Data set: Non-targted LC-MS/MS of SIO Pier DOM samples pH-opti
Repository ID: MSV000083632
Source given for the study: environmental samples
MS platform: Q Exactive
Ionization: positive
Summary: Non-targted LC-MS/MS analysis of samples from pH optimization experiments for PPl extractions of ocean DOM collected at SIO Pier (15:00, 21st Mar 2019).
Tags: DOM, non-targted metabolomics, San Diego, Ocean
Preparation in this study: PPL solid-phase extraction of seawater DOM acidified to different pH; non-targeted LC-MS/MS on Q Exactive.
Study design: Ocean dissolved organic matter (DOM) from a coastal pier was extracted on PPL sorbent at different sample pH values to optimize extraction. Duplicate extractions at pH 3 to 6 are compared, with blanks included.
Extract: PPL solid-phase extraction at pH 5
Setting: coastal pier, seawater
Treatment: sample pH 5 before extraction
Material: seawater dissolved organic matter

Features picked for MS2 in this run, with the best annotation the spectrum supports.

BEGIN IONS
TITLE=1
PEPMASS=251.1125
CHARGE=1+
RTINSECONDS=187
87.0441 15 C4H7O2+
103.0390 100 C4H7O3+
147.0652 10 C6H11O4+
175.0969 4 C8H15O4+ loss of C2H4O3
215.1183 7
233.1289 7
END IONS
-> Ion C10H19O7+, likely [M+H]+ of C10H18O7; structure open. Class: Carboxylic acids and derivatives. Estimated probability 0.86.

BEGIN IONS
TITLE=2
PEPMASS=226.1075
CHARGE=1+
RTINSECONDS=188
81.0702 5 C6H9+
137.0597 62 C8H9O2+ loss of C3H7NO2
164.0707 6 C9H10NO2+ loss of C2H6O2
165.0743 8
166.0859 6 C9H12NO2+ loss of C2H4O2
180.0837 17
180.1013 12 C10H14NO2+ loss of CH2O2
182.0799 13
194.0448 11
208.0598 10
208.0968 99 C11H14NO3+ loss of H2O
208.1693 6
209.0804 12 C11H13O4+ loss of NH3
226.1070 100 C11H16NO4+ precursor
END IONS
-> Ion C11H16NO4+, likely [M+H]+ of C11H15NO4; structure open. Estimated probability 0.87.

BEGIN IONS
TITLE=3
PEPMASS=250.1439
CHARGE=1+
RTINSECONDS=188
85.0649 2 C5H9O+
95.0491 12 C6H7O+
124.0757 3 C7H10NO+
127.0752 10 C7H11O2+
190.0844 1
204.0653 1
204.1015 2 C12H14NO2+ loss of C2H6O
208.1327 1 C12H18NO2+ loss of C2H2O
218.1173 2 C13H16NO2+ loss of CH4O
232.0603 1
232.0959 5
232.1333 4 C14H18NO2+ loss of H2O
232.1700 1
250.1439 100 C14H20NO3+ precursor
END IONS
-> The ion is C14H20NO3+. Estimated probability 0.99.
